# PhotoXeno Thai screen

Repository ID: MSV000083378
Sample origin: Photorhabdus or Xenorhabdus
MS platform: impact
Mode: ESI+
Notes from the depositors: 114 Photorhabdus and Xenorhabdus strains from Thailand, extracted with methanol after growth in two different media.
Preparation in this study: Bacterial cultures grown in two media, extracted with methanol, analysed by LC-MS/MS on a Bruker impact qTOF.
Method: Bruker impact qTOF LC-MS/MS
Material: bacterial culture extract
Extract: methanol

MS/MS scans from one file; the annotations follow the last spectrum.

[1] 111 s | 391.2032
96.0441=7.1 C5H6NO+
98.0958=5.9 C6H12N+
116.0700=19.7 C5H10NO2+
140.1064=6.1 C8H14NO+
149.0236=6.3 C8H5O3+
164.1069=16.0 C10H14NO+
182.1176=6.1 C10H16NO2+
212.1279=19.1 C11H18NO3+
216.1227=13.1 C10H18NO4+
230.1386=100.0 C11H20NO4+
231.1424=13.4
242.1022=6.2 C11H16NO5+
248.1479=10.3 C11H22NO5+
307.1656=20.8 C16H23N2O4+ loss of CH8O4
309.1826=18.2 C16H25N2O4+ loss of CH6O4
355.1861=23.1 C17H27N2O6+ loss of 2 H2O
357.2019=8.4
373.1987=10.0 C17H29N2O7+ loss of H2O
[2] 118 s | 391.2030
98.0957=6.2 C6H12N+
116.0696=13.6 C5H10NO2+
128.1060=4.2 C7H14NO+
140.1060=5.3 C8H14NO+
164.1071=11.0 C10H14NO+
194.1165=5.4 C11H16NO2+
212.1277=14.6 C11H18NO3+
229.1547=7.5 C11H21N2O3+
230.1385=100.0 C11H20NO4+
231.1425=11.1
242.1039=4.4
248.1495=7.1 C11H22NO5+
307.1656=26.9 C16H23N2O4+ loss of CH8O4
308.1689=4.4
309.1800=7.2 C16H25N2O4+ loss of CH6O4
355.1866=34.3 C17H27N2O6+ loss of 2 H2O
356.1898=5.6
373.1962=11.0 C17H29N2O7+ loss of H2O
[3] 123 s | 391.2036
98.0950=5.9 C6H12N+
116.0696=16.1 C5H10NO2+
128.1068=5.5 C7H14NO+
140.1061=4.6 C8H14NO+
164.1074=9.8 C10H14NO+
194.1181=6.4 C11H16NO2+
212.1279=15.0 C11H18NO3+
213.1335=4.1
229.1540=9.2 C11H21N2O3+
230.1386=100.0 C11H20NO4+
231.1411=12.1
242.1026=5.7 C11H16NO5+
248.1492=8.7 C11H22NO5+
307.1653=31.5 C16H23N2O4+ loss of CH8O4
308.1678=5.6
355.1864=32.4 C17H27N2O6+ loss of 2 H2O
356.1901=7.1
373.1974=10.5 C17H29N2O7+ loss of H2O
[4] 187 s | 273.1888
98.0688=6.7
108.0548=5.6
112.0861=27.5 C5H10N3+
113.0595=6.5 C6H9O2+
115.0857=12.3 C5H11N2O+
130.0857=40.0 C6H12NO2+
155.0806=4.9 C7H11N2O2+
172.1080=100.0 C7H14N3O2+
173.1109=6.7
213.1587=4.2 C11H21N2O2+ loss of CH4N2O
214.1438=27.8 C11H20NO3+ loss of CH5N3
215.1470=4.7
256.1655=18.5 C12H22N3O3+ loss of NH3
273.1920=27.8 C12H25N4O3+ precursor
[5] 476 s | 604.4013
102.0663=64.4 C3H8N3O+
117.0899=11.4 C6H13O2+
120.0800=61.9 C8H10N+
124.0798=60.2
133.0855=100.0
144.0764=16.3 C5H10N3O2+
146.0928=27.3
166.0892=16.9
168.1065=11.6
177.1120=32.4
185.1652=44.6 C10H21N2O+
188.1028=11.7 C7H14N3O3+
213.1594=78.5 C11H21N2O2+
233.1647=33.7 C14H21N2O+
245.1852=21.3 C12H25N2O3+
261.1596=33.0
360.2281=33.7 C20H30N3O3+
604.4064=24.7 C32H54N5O6+ precursor
[6] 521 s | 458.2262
95.0843=4.5 C7H11+
117.0690=25.4 C9H9+
129.0690=8.8 C10H9+
131.0849=8.1 C10H11+
143.0849=9.8 C11H11+
155.0097=5.9 C3H8O5P+
216.0633=4.8
243.1769=15.6
286.2173=13.8 C19H28NO+
317.2119=100.0 C20H29O3+
318.2153=20.7
458.2317=4.1 C22H37NO7P+ precursor
[7] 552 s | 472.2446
95.0842=5.5 C7H11+
105.0360=11.8
109.1003=6.1 C8H13+
121.1004=4.6 C9H13+
173.0215=4.0
209.1892=4.0 C14H25O+
216.0640=7.3
257.1933=53.7
258.1965=8.8
300.2353=13.1
331.2297=100.0
332.2332=21.2
333.2290=6.1
411.1965=12.1
454.2381=4.5
472.2471=7.6 C23H39NO7P+ precursor
[8] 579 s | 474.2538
95.0840=6.8
97.1007=5.3 C7H13+
107.0835=4.4
120.9653=71.6
121.1002=9.4 C9H13+
135.1160=7.7 C10H15+
145.9969=6.9 C2H6NNaO3P+
164.0082=82.9
195.0022=7.5
219.2130=4.0
311.2579=100.0 C19H35O3+
312.2606=20.1
431.2174=51.3 C19H37NaO7P+ loss of C2H5N
432.2224=8.4
474.2577=26.6 C21H42NNaO7P+ precursor
[9] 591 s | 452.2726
155.0101=5.4
280.2630=11.8 C18H34NO+
311.2575=100.0 C19H35O3+
312.2610=18.7
[10] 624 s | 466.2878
95.0836=6.5 C7H11+
97.1005=5.1 C7H13+
155.0098=5.5 C3H8O5P+
294.2792=14.7 C19H36NO+
325.2735=100.0 C20H37O3+
326.2769=22.9
[11] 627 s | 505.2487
97.0996=4.2 C7H13+
102.0659=8.8
104.1059=5.2
124.0799=12.2
133.0848=12.7 C6H13O3+
149.1314=4.2 C11H17+
155.0974=3.8
176.9925=37.2
184.0741=3.8
195.0027=71.5
269.0386=7.6
311.2580=51.2 C19H35O3+
312.2618=13.8
351.2504=6.2
413.2062=13.6
431.2153=5.2
487.2449=5.0 C22H41NaO8P+ loss of H2O
505.2530=100.0 C22H43NaO9P+ precursor
[12] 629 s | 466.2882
95.0845=5.7 C7H11+
97.0994=4.6 C7H13+
98.9826=5.2 H4O4P+
135.1170=4.7 C10H15+
155.0099=9.7 C3H8O5P+
216.0636=4.9
294.2792=10.6 C19H36NO+
311.2582=6.3 C19H35O3+
325.2737=100.0 C20H37O3+
326.2771=19.4

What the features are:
1 (391.2032): Likely formula C17H30N2O8 ([M+H]+, ion C17H31N2O8+). Class: Carboxylic acids and derivatives. Estimated probability 0.91.
Chance of each structure for C17H30N2O8 [M+H]+: CC(C)CC(NCC(=O)C(O)C(O)C(O)CO)C(=O)N1CCCC1C(=O)O (in silico): 17%; CCC(C)C(NCC(=O)C(O)C(O)C(O)CO)C(=O)N1CCCC1C(=O)O (in silico): 3%; something else: 80%
2 (391.2030): Likely formula C17H30N2O8 ([M+H]+, ion C17H31N2O8+). Class: Carboxylic acids and derivatives.
Chance of each structure for C17H30N2O8 [M+H]+: CC(C)CC(NCC(=O)C(O)C(O)C(O)CO)C(=O)N1CCCC1C(=O)O (in silico): 17%; CCC(C)C(NCC(=O)C(O)C(O)C(O)CO)C(=O)N1CCCC1C(=O)O (in silico): 3%; something else: 80%
3 (391.2036): Likely formula C17H30N2O8 ([M+H]+, ion C17H31N2O8+). Class: Carboxylic acids and derivatives. Estimated probability 0.93.
Chance of each structure for C17H30N2O8 [M+H]+: CC(C)CC(NCC(=O)C(O)C(O)C(O)CO)C(=O)N1CCCC1C(=O)O (in silico): 17%; CCC(C)C(NCC(=O)C(O)C(O)C(O)CO)C(=O)N1CCCC1C(=O)O (in silico): 3%; something else: 80%
4 (273.1888): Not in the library, but it fragments like Arg-C5:0 (CCCCC(=O)NC(CCCNC(=N)N)C(=O)O) offset by +14.0157 = +CH2. Formula C12H24N4O3, [M+H]+. Likely change: one more CH2 (methylated form or homolog). The scaffold is a hypothesis.
5 (604.4013): Likely formula C32H53N5O6 ([M+H]+, ion C32H54N5O6+).
6 (458.2262): [M+H]+ of LPE 17:5, C22H36NO7P (rule-based lipid annotation).
7 (472.2446): [M+H]+ of LPE 18:5, C23H38NO7P (rule-based lipid annotation).
8 (474.2538): Likely formula C21H42NO7P ([M+Na]+, ion C21H42NNaO7P+). Class: Glycerophospholipids.
9 (452.2726): Fragments are those of a lysophosphatidylethanolamine. Mass fits LPE 16:1, C21H42NO7P, as [M+H]+.
10 (466.2878): Level 3: LPE 17:1 | C22H44NO7P | [M+H]+. The chain is known only by its carbons and double bonds.
11 (505.2487): [M+Na]+ of LPG 16:1, C22H43O9P. Estimated probability 0.94.
12 (466.2882): Level 3: LPE 17:1 | C22H44NO7P | [M+H]+. The chain is known only by its carbons and double bonds.
